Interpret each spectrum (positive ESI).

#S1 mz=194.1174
58.066	17	C3H8N+
69.070	2
70.029	2
70.065	3	C4H8N+
72.081	3	C4H10N+
84.081	7	C5H10N+
86.096	9	C5H12N+
89.060	2
107.049	3	C7H7O+ (loss of C4H9NO)
116.968	2
129.102	6
135.044	50	C8H7O2+ (loss of C3H9N)
136.048	2
141.970	3
142.978	3
170.973	7
175.119	2
176.972	2
194.118	100	C11H16NO2+ (precursor)
What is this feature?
C11H16NO2+; most likely C11H15NO2 as [M+H]+. No structure assigned. Confidence 0.90. Retention time: 26 s.

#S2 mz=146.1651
58.066	5	C3H8N+ (loss of C4H12N2)
69.034	3
72.081	100	C4H10N+ from *CCCCN
75.092	9	C3H11N2+ (loss of C4H9N)
84.081	15
100.076	3
112.112	26
122.019	15
123.023	3
123.965	6
124.015	10
129.139	15	C7H17N2+ (loss of NH3)
130.086	6
146.165	13	C7H20N3+ (precursor)
What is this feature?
[M+H]+, C7H19N3, NCCCCNCCCN, spermidine [level 2] Regioisomers cannot be ruled out by MS2. (Organic nitrogen compounds / Organonitrogen compounds). Retention time: 32 s.

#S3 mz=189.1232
69.070	3
75.055	17	C2H7N2O+
86.096	100	C5H12N+
132.102	53	C6H14NO2+ (loss of C2H3NO)
143.118	62	C7H15N2O+ (loss of CH2O2)
189.123	3	C8H17N2O3+ (precursor)
Identity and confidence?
C8H17N2O3+; most likely C8H16N2O3 as [M+H]+. No structure assigned. Class: Carboxylic acids and derivatives. Confidence 0.98. Retention time: 34 s.
Chance of each structure for C8H16N2O3 [M+H]+: Gly-Ile, CCC(C)C(NC(=O)CN)C(=O)O 16%; Gly-Leu, CC(C)CC(NC(=O)CN)C(=O)O 12%; not listed 72%

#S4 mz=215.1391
70.065	26	C4H8N+
72.081	48	C4H10N+
84.081	40	C5H10N+
84.960	4
86.096	7	C5H12N+
116.071	100	C5H10NO2+ (loss of C5H9NO)
127.123	9
129.139	6
141.138	8
176.939	4
215.140	11	C10H19N2O3+ (precursor)
Annotation?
Tentative: Valylproline (C10H18N2O3, [M+H]+), C1CCC(C(=O)O)N1C(=O)C(N)C(C)C, or a close isomer. Class: Carboxylic acids and derivatives. Retention time: 36 s.

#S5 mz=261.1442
57.070	14	C4H9+
70.065	19	C4H8N+
84.044	45	C4H6NO+
84.081	6	C5H10N+
84.960	14
86.096	100	C5H12N+
87.100	4
101.071	27	C4H9N2O+
102.055	14	C4H8NO2+
108.133	3
120.081	11	C8H10N+
129.066	16	C5H9N2O2+
129.103	6	C6H13N2O+
132.102	84	C6H14NO2+
136.076	11	C8H10NO+
141.066	5	C6H9N2O2+
143.118	4	C7H15N2O+
187.911	4
197.129	65	C10H17N2O2+ (loss of CH2O2 + H2O)
237.908	32
243.133	42	C11H19N2O4+ (loss of H2O)
255.920	3
What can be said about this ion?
C11H21N2O5+; most likely C11H20N2O5 as [M+H]+. No structure assigned. Class: Carboxylic acids and derivatives. Confidence 0.97. Retention time: 39 s.
Chance of each structure for C11H20N2O5 [M+H]+: Glu-Leu, CC(C)CC(NC(=O)C(N)CCC(=O)O)C(=O)O 19%; glutamylisoleucine, CCC(C)C(NC(=O)C(N)CCC(=O)O)C(=O)O 10%; not listed 71%

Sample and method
Source: Mus musculus
Acquired on: Q Exactive
Preparation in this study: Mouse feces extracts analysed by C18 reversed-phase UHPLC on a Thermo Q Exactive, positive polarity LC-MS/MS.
Medium: high-fat diet
Material: feces
Dataset: SEED - Fpr1
Tags: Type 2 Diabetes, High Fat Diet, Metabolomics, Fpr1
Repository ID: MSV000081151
